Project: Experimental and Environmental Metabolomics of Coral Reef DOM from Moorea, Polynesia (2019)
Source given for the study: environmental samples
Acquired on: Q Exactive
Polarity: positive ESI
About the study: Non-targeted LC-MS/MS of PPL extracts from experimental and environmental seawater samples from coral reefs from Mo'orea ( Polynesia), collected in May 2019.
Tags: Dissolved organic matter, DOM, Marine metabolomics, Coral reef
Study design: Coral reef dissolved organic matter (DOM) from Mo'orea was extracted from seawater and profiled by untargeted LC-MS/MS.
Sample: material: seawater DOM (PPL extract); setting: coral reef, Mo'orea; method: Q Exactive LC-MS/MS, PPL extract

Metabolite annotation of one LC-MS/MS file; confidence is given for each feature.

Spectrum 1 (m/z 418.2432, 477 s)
83.0494,0.077 [C5H7O+]|101.0598,0.244 [C5H9O2+]|107.0856,0.043 [C8H11+]|
111.0441,0.491 [C6H7O2+]|119.0493,0.099 [C8H7O+]|129.0547,0.561 [C6H9O3+]|
147.0653,0.301 [C6H11O4+]|183.1017,0.268 [C10H15O3+]|192.1384,0.428 [C12H18NO+]|
201.1122,1.000 [C10H17O4+]|227.1465,0.223|255.1596,0.047 [C14H23O4+]|
329.1599,0.102 [C16H25O7+]|401.2184,0.257 [C20H33O8+]
Result: Composition C20H36NO8+; not identified further. (p = 1.00)

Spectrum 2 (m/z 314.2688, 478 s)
93.0700,0.037|95.0854,0.042 [C7H11+]|103.0753,0.041 [C5H11O2+]|
109.1013,0.116 [C8H13+]|137.0965,0.037|142.1591,0.448 [C9H20N+]|
154.1228,0.397 [C9H16NO+]|172.1333,1.000 [C9H18NO2+]|233.1538,0.037|
251.1639,0.043|261.1485,0.043|279.1594,0.073|
296.2641,0.042|297.1696,0.056
Result: Composition C18H36NO3+; not identified further. (p = 0.99)

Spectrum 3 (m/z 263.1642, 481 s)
99.0441,0.268|105.0699,0.090 [C8H9+]|107.0856,0.129 [C8H11+]|
119.0856,0.108 [C9H11+]|133.1012,0.112 [C10H13+]|147.0805,0.095 [C10H11O+]|
157.1013,0.105 [C12H13+]|161.0962,0.112 [C11H13O+]|189.0909,0.098 [C12H13O2+]|
203.1064,0.104 [C13H15O2+]|203.1430,0.125 [C14H19O+]|217.1228,0.094 [C14H17O2+]|
245.1538,0.348 [C16H21O2+]|263.1639,1.000 [C16H23O3+ precursor]
Result: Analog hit: parthenolide | C=C1C(=O)OC2C1CCC(C)=CCCC1(C)OC21 | [M+H]+ | delta +14.0157 | +CH2. Ion C16H23O3+, neutral C16H22O3. Treat the relationship as a lead only.

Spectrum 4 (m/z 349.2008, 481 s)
81.0701,0.417 [C6H9+]|93.0699,0.360 [C7H9+]|95.0856,0.417 [C7H11+]|
105.0699,0.359 [C8H9+]|107.0856,0.379 [C8H11+]|119.0857,0.347 [C9H11+]|
133.1012,0.376 [C10H13+]|145.1013,0.422 [C11H13+]|151.0755,0.366 [C9H11O2+]|
285.1850,0.426 [C19H25O2+]|313.1801,0.424 [C20H25O3+]|331.1536,0.373|
331.1908,0.740 [C20H27O4+]|349.2015,1.000 [C20H29O5+ precursor]
Result: Likely formula C20H28O5 ([M+H]+, ion C20H29O5+). (p = 0.80).
Candidates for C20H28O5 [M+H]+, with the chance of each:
CC(C)C1CC2OC23C2(C)CCC4=C(COC4=O)C2COC3(C)C1O 0.06
CC(C)C12C=C3C(O)CC4C5(C)CCC(OC5=O)C4(C)C3(CC1)OO2 0.05
something else 0.89

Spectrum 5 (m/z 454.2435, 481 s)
81.0702,0.590 [C6H9+]|93.0701,0.512 [C7H9+]|95.0492,0.502 [C6H7O+]|
95.0855,0.548 [C7H11+]|99.0442,0.528 [C5H7O2+]|105.0699,0.435 [C8H9+]|
107.0855,0.475 [C8H11+]|109.1012,0.434 [C8H13+]|119.0856,0.530 [C9H11+]|
121.1014,0.502 [C9H13+]|341.1749,0.536 [C21H25O4+]|373.2014,0.705 [C22H29O5+]|
401.1934,0.649|419.2069,1.000 [C23H31O7+]
Result: Likely formula C23H32O8 ([M+NH4]+, ion C23H36NO8+). (p = 0.94)
